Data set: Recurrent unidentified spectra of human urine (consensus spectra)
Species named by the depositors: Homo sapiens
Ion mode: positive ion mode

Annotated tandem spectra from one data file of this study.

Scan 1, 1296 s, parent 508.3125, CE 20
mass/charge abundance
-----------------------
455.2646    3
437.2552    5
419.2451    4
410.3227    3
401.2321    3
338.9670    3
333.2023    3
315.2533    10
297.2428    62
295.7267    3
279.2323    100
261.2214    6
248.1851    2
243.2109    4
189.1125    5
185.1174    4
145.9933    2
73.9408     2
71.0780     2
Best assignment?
Likely formula C24H42O10 ([M+NH4]+, ion C24H46NO10+). Class: Fatty Acyls.
Peak formulas, by exact mass: 189.1125 = C9H17O4+; 261.2214 = C18H29O+; 279.2323 = C18H31O2+; 297.2428 = C18H33O3+; 315.2533 = C18H35O4+; 437.2552 = C24H37O7+ (loss of H9NO3)
Chance of each structure for C24H42O10 [M+NH4]+: 12-Hydroxy-13-O-glucuronoside-octadec-9Z-enoate, CCCCCC(O)C(CC=CCCCCCCCC(=O)O)OC1OC(C(=O)O)C(O)C(O)C1O, p=0.11; 12-O-Glucuronoside-13-hydroxyoctadec-9Z-enoate, CCCCCC(OC1OC(C(=O)O)C(O)C(O)C1O)C(O)CC=CCCCCCCCC(=O)O, p=0.11; 9-Hydroxy-10-O-glucuronoside-12Z-octadecenoate, CCCCCC=CCC(OC1OC(C(=O)O)C(O)C(O)C1O)C(O)CCCCCCCC(=O)O, p=0.10; 10-Hydroxy-octadec-12Z-enoate-9-glucuronide, CCCCCC=CCC(O)C(CCCCCCCC(=O)O)OC1OC(C(=O)O)C(O)C(O)C1O, p=0.03; other, p=0.65

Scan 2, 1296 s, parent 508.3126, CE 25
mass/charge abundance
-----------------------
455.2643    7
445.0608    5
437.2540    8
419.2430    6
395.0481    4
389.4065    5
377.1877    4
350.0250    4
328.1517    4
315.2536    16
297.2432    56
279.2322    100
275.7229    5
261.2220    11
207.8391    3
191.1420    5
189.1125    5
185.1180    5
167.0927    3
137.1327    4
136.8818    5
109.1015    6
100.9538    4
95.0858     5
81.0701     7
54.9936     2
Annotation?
Likely formula C24H42O10 ([M+NH4]+, ion C24H46NO10+). Class: Fatty Acyls.
Peak formulas, by exact mass: 81.0701 = C6H9+; 95.0858 = C7H11+; 109.1015 = C8H13+; 137.1327 = C10H17+; 185.1180 = C10H17O3+; 189.1125 = C9H17O4+; 261.2220 = C18H29O+; 279.2322 = C18H31O2+; 297.2432 = C18H33O3+; 315.2536 = C18H35O4+; 419.2430 = C24H35O6+ (loss of H11NO4); 437.2540 = C24H37O7+ (loss of H9NO3); 455.2643 = C24H39O8+ (loss of 2 H2O + NH3)
Chance of each structure for C24H42O10 [M+NH4]+: 12-Hydroxy-13-O-glucuronoside-octadec-9Z-enoate, CCCCCC(O)C(CC=CCCCCCCCC(=O)O)OC1OC(C(=O)O)C(O)C(O)C1O, p=0.11; 12-O-Glucuronoside-13-hydroxyoctadec-9Z-enoate, CCCCCC(OC1OC(C(=O)O)C(O)C(O)C1O)C(O)CC=CCCCCCCCC(=O)O, p=0.11; 9-Hydroxy-10-O-glucuronoside-12Z-octadecenoate, CCCCCC=CCC(OC1OC(C(=O)O)C(O)C(O)C1O)C(O)CCCCCCCC(=O)O, p=0.10; 10-Hydroxy-octadec-12Z-enoate-9-glucuronide, CCCCCC=CCC(O)C(CCCCCCCC(=O)O)OC1OC(C(=O)O)C(O)C(O)C1O, p=0.03; other, p=0.65

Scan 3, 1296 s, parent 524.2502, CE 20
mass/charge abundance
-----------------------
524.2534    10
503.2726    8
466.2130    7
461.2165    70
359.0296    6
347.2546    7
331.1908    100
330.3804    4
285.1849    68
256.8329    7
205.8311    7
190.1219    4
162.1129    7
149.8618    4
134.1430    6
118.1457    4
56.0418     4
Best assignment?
The ion is C26H38NO10+.
Peak formulas, by exact mass: 162.1129 = C7H16NO3+; 285.1849 = C19H25O2+; 331.1908 = C20H27O4+; 461.2165 = C25H33O8+ (loss of CH5NO2); 524.2534 = C26H38NO10+ (precursor)

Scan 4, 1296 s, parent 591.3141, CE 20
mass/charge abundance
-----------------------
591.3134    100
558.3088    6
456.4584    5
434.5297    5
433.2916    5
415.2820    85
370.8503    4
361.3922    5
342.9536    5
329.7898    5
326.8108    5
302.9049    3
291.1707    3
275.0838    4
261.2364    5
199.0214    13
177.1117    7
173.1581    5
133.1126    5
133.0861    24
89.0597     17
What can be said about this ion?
Likely formula C30H48O10 ([M+Na]+, ion C30H48NaO10+).
Peak formulas, by exact mass: 89.0597 = C4H9O2+; 133.0861 = C6H13O3+; 177.1117 = C8H17O4+; 199.0214 = C6H8NaO6+; 415.2820 = C24H40NaO4+; 591.3134 = C30H48NaO10+ (precursor)
Chance of each structure for C30H48O10 [M+Na]+: chenodeoxycholoyl-24-O-(beta-glucuronate), CC(CCC(=O)OC1OC(C(=O)O)C(O)C(O)C1O)C1CCC2C3C(O)CC4CC(O)CCC4(C)C3CCC12C, p=0.16; hyodeoxycholate 6-O-(beta-glucuronate), CC(CCC(=O)O)C1CCC2C3CC(OC4OC(C(=O)O)C(O)C(O)C4O)C4CC(O)CCC4(C)C3CCC12C, p=0.15; deoxycholoyl-24-O-(beta-glucuronate), CC(CCC(=O)OC1OC(C(=O)O)C(O)C(O)C1O)C1CCC2C3CCC4CC(O)CCC4(C)C3CC(O)C12C, p=0.06; deoxycholic acid 3-glucuronide, CC(CCC(=O)O)C1CCC2C3CCC4CC(OC5OC(C(=O)O)C(O)C(O)C5O)CCC4(C)C3CC(O)C12C, p=0.05; other, p=0.58

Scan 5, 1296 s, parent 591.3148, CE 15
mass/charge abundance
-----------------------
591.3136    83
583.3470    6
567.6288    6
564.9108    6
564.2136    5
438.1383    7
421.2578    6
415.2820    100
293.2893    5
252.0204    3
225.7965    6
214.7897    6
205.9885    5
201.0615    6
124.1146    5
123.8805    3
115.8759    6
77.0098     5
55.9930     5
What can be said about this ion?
The ion is C30H48NaO10+.
Peak formulas, by exact mass: 201.0615 = C5H13O8+; 415.2820 = C24H40NaO4+; 421.2578 = C22H38NaO6+; 591.3136 = C30H48NaO10+ (precursor)

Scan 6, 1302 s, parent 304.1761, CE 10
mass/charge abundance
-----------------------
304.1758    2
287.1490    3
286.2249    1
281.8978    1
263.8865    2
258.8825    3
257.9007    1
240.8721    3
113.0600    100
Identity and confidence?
The ion is C14H26NO6+.
Peak formulas, by exact mass: 113.0600 = C6H9O2+; 304.1758 = C14H26NO6+ (precursor)

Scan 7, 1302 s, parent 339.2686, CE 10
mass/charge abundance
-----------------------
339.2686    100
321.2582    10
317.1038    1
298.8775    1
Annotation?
The ion is C24H35O+.
Peak formulas, by exact mass: 321.2582 = C24H33+ (loss of H2O); 339.2686 = C24H35O+ (precursor)

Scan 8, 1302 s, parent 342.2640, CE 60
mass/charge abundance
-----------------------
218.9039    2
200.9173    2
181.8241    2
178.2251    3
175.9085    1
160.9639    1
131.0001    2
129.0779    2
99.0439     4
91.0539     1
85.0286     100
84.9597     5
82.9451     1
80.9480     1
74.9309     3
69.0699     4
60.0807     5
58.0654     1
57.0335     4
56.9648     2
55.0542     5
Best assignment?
The ion is C19H36NO4+. Class: Fatty Acyls.
Peak formulas, by exact mass: 55.0542 = C4H7+; 57.0335 = C3H5O+; 60.0807 = C3H10N+; 85.0286 = C4H5O2+

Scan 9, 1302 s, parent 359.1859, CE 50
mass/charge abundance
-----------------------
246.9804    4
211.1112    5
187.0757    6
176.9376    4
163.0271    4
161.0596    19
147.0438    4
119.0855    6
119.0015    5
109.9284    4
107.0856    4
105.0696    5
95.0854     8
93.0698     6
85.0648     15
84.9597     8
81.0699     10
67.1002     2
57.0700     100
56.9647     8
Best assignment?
The ion is C21H27O5+.
Peak formulas, by exact mass: 57.0700 = C4H9+; 81.0699 = C6H9+; 85.0648 = C5H9O+; 93.0698 = C7H9+; 95.0854 = C7H11+; 105.0696 = C8H9+; 107.0856 = C8H11+; 119.0855 = C9H11+; 147.0438 = C9H7O2+; 161.0596 = C10H9O2+; 187.0757 = C12H11O2+; 211.1112 = C15H15O+

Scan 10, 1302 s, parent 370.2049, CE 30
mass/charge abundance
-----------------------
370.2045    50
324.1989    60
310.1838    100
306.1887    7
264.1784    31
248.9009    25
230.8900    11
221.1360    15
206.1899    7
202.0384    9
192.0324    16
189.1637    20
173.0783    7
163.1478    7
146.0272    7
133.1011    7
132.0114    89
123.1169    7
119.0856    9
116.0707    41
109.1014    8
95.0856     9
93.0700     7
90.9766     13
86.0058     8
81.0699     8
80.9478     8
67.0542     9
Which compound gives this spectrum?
Likely formula C19H31NO4S ([M+H]+, ion C19H32NO4S+). Class: Carboxylic acids and derivatives.
Peak formulas, by exact mass: 67.0542 = C5H7+; 81.0699 = C6H9+; 86.0058 = C3H4NS+; 93.0700 = C7H9+; 95.0856 = C7H11+; 109.1014 = C8H13+; 116.0707 = C5H10NO2+; 119.0856 = C9H11+; 123.1169 = C9H15+; 132.0114 = C4H6NO2S+; 133.1011 = C10H13+; 146.0272 = C5H8NO2S+; 163.1478 = C12H19+; 189.1637 = C14H21+; 192.0324 = C6H10NO4S+; 206.1899 = C14H24N+; 264.1784 = C16H26NS+; 306.1887 = C18H28NOS+ (loss of CH2O2 + H2O); 310.1838 = C17H28NO2S+ (loss of C2H4O2); 324.1989 = C18H30NO2S+ (loss of CH2O2); 370.2045 = C19H32NO4S+ (precursor)

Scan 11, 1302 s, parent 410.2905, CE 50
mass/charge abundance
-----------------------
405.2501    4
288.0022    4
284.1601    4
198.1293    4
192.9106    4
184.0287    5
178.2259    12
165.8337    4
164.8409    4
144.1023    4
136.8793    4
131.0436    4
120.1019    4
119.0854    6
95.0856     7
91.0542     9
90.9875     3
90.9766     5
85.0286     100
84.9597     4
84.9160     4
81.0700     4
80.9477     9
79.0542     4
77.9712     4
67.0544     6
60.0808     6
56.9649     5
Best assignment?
acylcarnitine; CAR 16:3;O; C23H39NO5; [M+H]+. Only the carbons, unsaturation and extra oxygens of the chain are known.
Peak formulas, by exact mass: 60.0808 = C3H10N+; 67.0544 = C5H7+; 79.0542 = C6H7+; 81.0700 = C6H9+; 85.0286 = C4H5O2+; 91.0542 = C7H7+; 95.0856 = C7H11+; 119.0854 = C9H11+; 144.1023 = C7H14NO2+

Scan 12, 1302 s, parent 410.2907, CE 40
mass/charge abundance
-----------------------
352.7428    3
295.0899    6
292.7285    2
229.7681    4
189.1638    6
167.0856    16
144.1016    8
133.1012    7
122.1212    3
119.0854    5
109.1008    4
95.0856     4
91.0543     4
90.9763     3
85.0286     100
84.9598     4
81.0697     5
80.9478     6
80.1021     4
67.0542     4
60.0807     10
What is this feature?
Lipid: CAR 16:3;O (C23H39NO5, [M+H]+). Only the carbons, unsaturation and extra oxygens of the chain are known.
Peak formulas, by exact mass: 60.0807 = C3H10N+; 67.0542 = C5H7+; 81.0697 = C6H9+; 85.0286 = C4H5O2+; 95.0856 = C7H11+; 109.1008 = C8H13+; 119.0854 = C9H11+; 133.1012 = C10H13+; 144.1016 = C7H14NO2+; 167.0856 = C13H11+; 189.1638 = C14H21+

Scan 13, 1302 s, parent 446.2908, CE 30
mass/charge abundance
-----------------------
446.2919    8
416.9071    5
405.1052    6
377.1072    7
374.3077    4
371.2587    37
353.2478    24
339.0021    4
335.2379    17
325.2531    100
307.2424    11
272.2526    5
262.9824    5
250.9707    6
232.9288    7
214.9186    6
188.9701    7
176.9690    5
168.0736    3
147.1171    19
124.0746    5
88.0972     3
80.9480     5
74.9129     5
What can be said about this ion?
The ion is C26H40NO5+. Class: Steroids and steroid derivatives.
Peak formulas, by exact mass: 147.1171 = C11H15+; 307.2424 = C23H31+; 325.2531 = C23H33O+; 335.2379 = C24H31O+; 353.2478 = C24H33O2+ (loss of C2H7NO3); 371.2587 = C24H35O3+ (loss of C2H5NO2); 446.2919 = C26H40NO5+ (precursor)

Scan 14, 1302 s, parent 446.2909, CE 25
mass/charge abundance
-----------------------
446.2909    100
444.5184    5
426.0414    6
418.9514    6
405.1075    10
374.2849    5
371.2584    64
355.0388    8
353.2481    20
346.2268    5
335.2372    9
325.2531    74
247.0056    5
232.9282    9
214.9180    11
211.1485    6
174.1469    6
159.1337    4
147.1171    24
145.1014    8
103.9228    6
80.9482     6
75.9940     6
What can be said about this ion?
The ion is C26H40NO5+. Class: Steroids and steroid derivatives.
Peak formulas, by exact mass: 145.1014 = C11H13+; 147.1171 = C11H15+; 211.1485 = C16H19+; 325.2531 = C23H33O+; 335.2372 = C24H31O+; 353.2481 = C24H33O2+ (loss of C2H7NO3); 371.2584 = C24H35O3+ (loss of C2H5NO2); 446.2909 = C26H40NO5+ (precursor)

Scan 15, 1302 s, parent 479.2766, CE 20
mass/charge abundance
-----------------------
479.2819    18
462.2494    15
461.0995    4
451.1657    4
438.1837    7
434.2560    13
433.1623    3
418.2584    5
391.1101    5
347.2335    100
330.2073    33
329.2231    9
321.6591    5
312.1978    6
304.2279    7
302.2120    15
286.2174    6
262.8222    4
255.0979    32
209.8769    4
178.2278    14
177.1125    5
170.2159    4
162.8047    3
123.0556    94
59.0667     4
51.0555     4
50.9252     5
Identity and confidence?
The ion is C25H39N2O7+.
Peak formulas, by exact mass: 123.0556 = C6H7N2O+; 255.0979 = C11H15N2O5+; 286.2174 = C19H28NO+; 302.2120 = C19H28NO2+; 304.2279 = C19H30NO2+; 329.2231 = C20H29N2O2+; 330.2073 = C20H28NO3+; 347.2335 = C20H31N2O3+; 418.2584 = C24H36NO5+ (loss of CH3NO2); 462.2494 = C25H36NO7+ (loss of NH3)

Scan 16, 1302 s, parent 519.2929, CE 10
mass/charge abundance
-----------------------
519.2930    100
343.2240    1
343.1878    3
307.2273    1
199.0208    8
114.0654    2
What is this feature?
The ion is C27H44NaO8+.
Peak formulas, by exact mass: 199.0208 = C6H8NaO6+; 307.2273 = C19H31O3+; 343.1878 = C19H28NaO4+; 343.2240 = C20H32NaO3+; 519.2930 = C27H44NaO8+ (precursor)

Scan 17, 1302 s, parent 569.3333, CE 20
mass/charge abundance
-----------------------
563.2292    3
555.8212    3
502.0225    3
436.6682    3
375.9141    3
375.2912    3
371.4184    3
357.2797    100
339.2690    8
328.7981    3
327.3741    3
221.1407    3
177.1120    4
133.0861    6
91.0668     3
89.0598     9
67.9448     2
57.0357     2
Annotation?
Likely formula C30H48O10 ([M+H]+, ion C30H49O10+). Class: Steroids and steroid derivatives.
Peak formulas, by exact mass: 89.0598 = C4H9O2+; 133.0861 = C6H13O3+; 177.1120 = C8H17O4+; 339.2690 = C24H35O+; 357.2797 = C24H37O2+
Chance of each structure for C30H48O10 [M+H]+: chenodeoxycholoyl-24-O-(beta-glucuronate), CC(CCC(=O)OC1OC(C(=O)O)C(O)C(O)C1O)C1CCC2C3C(O)CC4CC(O)CCC4(C)C3CCC12C, p=0.15; CC(CCC(=O)O)C1CCC2C3C(O)CC4CC(OC5OC(C(=O)O)C(O)C(O)C5O)CCC4(C)C3CCC12C, p=0.10; hyodeoxycholate 6-O-(beta-glucuronate), CC(CCC(=O)O)C1CCC2C3CC(OC4OC(C(=O)O)C(O)C(O)C4O)C4CC(O)CCC4(C)C3CCC12C, p=0.09; deoxycholoyl-24-O-(beta-glucuronate), CC(CCC(=O)OC1OC(C(=O)O)C(O)C(O)C1O)C1CCC2C3CCC4CC(O)CCC4(C)C3CC(O)C12C, p=0.05; deoxycholic acid 3-glucuronide, CC(CCC(=O)O)C1CCC2C3CCC4CC(OC5OC(C(=O)O)C(O)C(O)C5O)CCC4(C)C3CC(O)C12C, p=0.05; other, p=0.56

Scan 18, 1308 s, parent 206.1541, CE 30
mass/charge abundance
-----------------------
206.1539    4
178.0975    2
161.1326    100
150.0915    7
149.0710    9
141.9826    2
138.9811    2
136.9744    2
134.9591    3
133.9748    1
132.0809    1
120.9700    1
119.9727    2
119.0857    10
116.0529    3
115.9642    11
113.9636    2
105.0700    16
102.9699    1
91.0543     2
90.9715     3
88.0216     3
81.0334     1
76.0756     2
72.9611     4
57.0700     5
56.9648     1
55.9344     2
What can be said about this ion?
The ion is C13H20NO+.
Peak formulas, by exact mass: 57.0700 = C4H9+; 105.0700 = C8H9+; 119.0857 = C9H11+ (loss of C4H9NO); 150.0915 = C9H12NO+ (loss of C4H8); 161.1326 = C12H17+ (loss of CH3NO); 206.1539 = C13H20NO+ (precursor)

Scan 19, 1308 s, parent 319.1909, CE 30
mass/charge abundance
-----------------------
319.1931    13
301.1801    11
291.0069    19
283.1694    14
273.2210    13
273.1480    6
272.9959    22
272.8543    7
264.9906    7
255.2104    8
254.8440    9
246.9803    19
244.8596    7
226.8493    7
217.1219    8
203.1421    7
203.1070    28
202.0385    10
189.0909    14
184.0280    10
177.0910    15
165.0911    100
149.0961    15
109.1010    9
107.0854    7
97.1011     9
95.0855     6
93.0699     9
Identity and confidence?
The ion is C19H27O4+.
Peak formulas, by exact mass: 93.0699 = C7H9+; 95.0855 = C7H11+; 97.1011 = C7H13+; 107.0854 = C8H11+; 109.1010 = C8H13+; 149.0961 = C10H13O+; 165.0911 = C10H13O2+; 177.0910 = C11H13O2+; 189.0909 = C12H13O2+; 203.1070 = C13H15O2+; 217.1219 = C14H17O2+; 273.1480 = C17H21O3+ (loss of C2H6O); 283.1694 = C19H23O2+ (loss of 2 H2O); 301.1801 = C19H25O3+ (loss of H2O); 319.1931 = C19H27O4+ (precursor)

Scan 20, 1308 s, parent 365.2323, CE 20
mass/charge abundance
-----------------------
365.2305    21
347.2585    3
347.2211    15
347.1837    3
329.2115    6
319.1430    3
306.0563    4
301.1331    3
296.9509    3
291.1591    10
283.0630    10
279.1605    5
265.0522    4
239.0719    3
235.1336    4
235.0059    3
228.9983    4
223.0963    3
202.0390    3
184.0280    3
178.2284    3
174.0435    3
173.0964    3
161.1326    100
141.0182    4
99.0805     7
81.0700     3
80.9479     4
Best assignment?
The ion is C21H33O5+.
Peak formulas, by exact mass: 99.0805 = C6H11O+; 161.1326 = C12H17+; 279.1605 = C16H23O4+ (loss of C5H10O); 291.1591 = C17H23O4+ (loss of C4H10O); 329.2115 = C21H29O3+ (loss of 2 H2O); 365.2305 = C21H33O5+ (precursor)
Chance of each structure for C21H32O5 [M+H]+: CC(C)=CCC(O)C1(O)C(O)=C(C(=O)CC(C)C)C(=O)C1CC=C(C)C, p=0.06; CCCCCC(=O)C1C(=O)OC2(C)C(=O)C3COC(CCC)CC3CC12, p=0.06; other, p=0.88

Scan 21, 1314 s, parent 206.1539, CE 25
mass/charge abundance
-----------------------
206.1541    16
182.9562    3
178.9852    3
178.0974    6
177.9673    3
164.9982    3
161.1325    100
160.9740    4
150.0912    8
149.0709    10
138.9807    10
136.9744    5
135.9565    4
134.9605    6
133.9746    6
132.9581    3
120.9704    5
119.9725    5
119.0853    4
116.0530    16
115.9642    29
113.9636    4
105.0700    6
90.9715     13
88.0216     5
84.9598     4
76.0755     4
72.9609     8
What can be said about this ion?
The ion is C13H20NO+.
Peak formulas, by exact mass: 76.0755 = C3H10NO+; 105.0700 = C8H9+; 150.0912 = C9H12NO+ (loss of C4H8); 161.1325 = C12H17+ (loss of CH3NO); 206.1541 = C13H20NO+ (precursor)

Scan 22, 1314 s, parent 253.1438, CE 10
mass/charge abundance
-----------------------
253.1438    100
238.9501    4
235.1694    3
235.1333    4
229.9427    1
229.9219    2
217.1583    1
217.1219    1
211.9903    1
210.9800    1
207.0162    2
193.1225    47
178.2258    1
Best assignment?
The ion is C14H21O4+.
Peak formulas, by exact mass: 193.1225 = C12H17O2+ (loss of C2H4O2); 235.1333 = C14H19O3+ (loss of H2O); 253.1438 = C14H21O4+ (precursor)
Chance of each structure for C14H20O4 [M+H]+: dimethyl adamantane-1,3-dicarboxylate, COC(=O)C12CC3CC(C1)CC(C(=O)OC)(C3)C2, p=0.10; 2-[3-(carboxymethyl)-1-adamantyl]acetic acid, O=C(O)CC12CC3CC(C1)CC(CC(=O)O)(C3)C2, p=0.03; other, p=0.87
